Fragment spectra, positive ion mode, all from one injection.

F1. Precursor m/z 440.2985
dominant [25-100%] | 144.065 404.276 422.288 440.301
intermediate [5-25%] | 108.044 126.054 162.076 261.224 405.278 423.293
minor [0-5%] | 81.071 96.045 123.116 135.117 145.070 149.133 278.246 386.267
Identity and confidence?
C24H42NO6+; most likely C24H41NO6 as [M+H]+. No structure assigned. (p = 0.95). It comes off at 4.9 min.
Peak formulas, by exact mass: m/z 108.044 C6H6NO+; m/z 126.054 C6H8NO2+; m/z 144.065 C6H10NO3+; m/z 162.076 C6H12NO4+; m/z 422.288 C24H40NO5+ (loss of H2O); m/z 440.301 precursor
Structure candidates for C24H41NO6 [M+H]+, most likely first: CCC=CCC=CCC=CCCCCCCCC(=O)NC(C=O)C(O)C(O)C(O)CO, p=0.18; none of these, p=0.82

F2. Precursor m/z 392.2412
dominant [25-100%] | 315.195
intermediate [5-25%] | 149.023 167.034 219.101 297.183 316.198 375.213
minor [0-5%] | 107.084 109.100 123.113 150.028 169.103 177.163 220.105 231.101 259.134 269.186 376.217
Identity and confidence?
C22H34NO5+; most likely C22H30O5 as [M+NH4]+. No structure assigned. (p = 0.96). It comes off at 4.6 min.
Peak formulas, by exact mass: m/z 107.084 C8H11+; m/z 149.023 C8H5O3+; m/z 167.034 C8H7O4+; m/z 219.101 C13H15O3+; m/z 231.101 C14H15O3+; m/z 297.183 C20H25O2+ (loss of C2H9NO3); m/z 315.195 C20H27O3+ (loss of C2H7NO2)

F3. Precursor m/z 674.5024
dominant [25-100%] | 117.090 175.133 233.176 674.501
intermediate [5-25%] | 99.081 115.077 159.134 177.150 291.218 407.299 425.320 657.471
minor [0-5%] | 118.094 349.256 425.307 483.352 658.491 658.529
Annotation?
Ion formula C33H72NO12+; adduct and structure open. Class: Organooxygen compounds. (p = 0.98). It comes off at 4.8 min.
Peak formulas, by exact mass: m/z 99.081 C6H11O+; m/z 117.090 C6H13O2+; m/z 175.133 C9H19O3+; m/z 233.176 C15H23NO+•; m/z 291.218 C18H29NO2+•; m/z 425.307 C21H45O8+; m/z 674.501 precursor

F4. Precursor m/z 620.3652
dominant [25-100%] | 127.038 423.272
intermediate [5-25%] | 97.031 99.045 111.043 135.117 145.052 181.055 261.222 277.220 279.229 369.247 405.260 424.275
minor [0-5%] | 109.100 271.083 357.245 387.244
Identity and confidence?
C30H54NO12+; most likely C30H50O12 as [M+NH4]+. No structure assigned. (p = 0.95). It comes off at 5.1 min.
Peak formulas, by exact mass: m/z 109.100 C8H13+; m/z 111.043 C6H7O2+; m/z 127.038 C6H7O3+; m/z 369.247 C17H37O8+; m/z 423.272 C24H39O6+
Structure candidates for C30H50O12 [M+NH4]+, most likely first: CCC=CCC=CCC=CCCCCCCCC(=O)OCC1(OC2OC(CO)C(O)C(O)C2O)OC(CO)C(O)C1O, p=0.06; CCC=CCC=CCC=CCCCCCCCC(=O)OCC1OC(CO)(OC2OC(CO)C(O)C(O)C2O)C(O)C1O, p=0.05; CCC=CCC=CCC=CCCCCCCCC(=O)OCC1OC(OC2(CO)OC(CO)C(O)C2O)C(O)C(O)C1O, p=0.05; none of these, p=0.84

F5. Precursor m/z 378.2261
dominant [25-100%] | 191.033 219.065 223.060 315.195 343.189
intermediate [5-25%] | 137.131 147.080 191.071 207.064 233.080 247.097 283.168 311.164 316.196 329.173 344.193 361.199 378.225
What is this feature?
Ion formula C21H32NO5+; adduct and structure open. (p = 0.94). It comes off at 4.2 min.
Peak formulas, by exact mass: m/z 137.131 C10H17+; m/z 147.080 C10H11O+; m/z 191.033 C10H7O4+; m/z 207.064 C11H11O4+; m/z 219.065 C12H11O4+; m/z 223.060 C11H11O5+; m/z 233.080 C13H13O4+; m/z 283.168 C19H23O2+ (loss of C2H9NO3); m/z 311.164 C20H23O3+ (loss of CH9NO2); m/z 315.195 C20H27O3+ (loss of CH5NO2); m/z 329.173 C20H25O4+ (loss of CH7NO); m/z 343.189 C21H27O4+ (loss of H2O + NH3); m/z 361.199 C21H29O5+ (loss of NH3); m/z 378.225 precursor

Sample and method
Source given for the study: eudicotyledons
Acquired on: Maxis II q-TOF
Preparation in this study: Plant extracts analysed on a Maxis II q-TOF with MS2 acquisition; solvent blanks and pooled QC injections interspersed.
Study: Various plant parts
Repository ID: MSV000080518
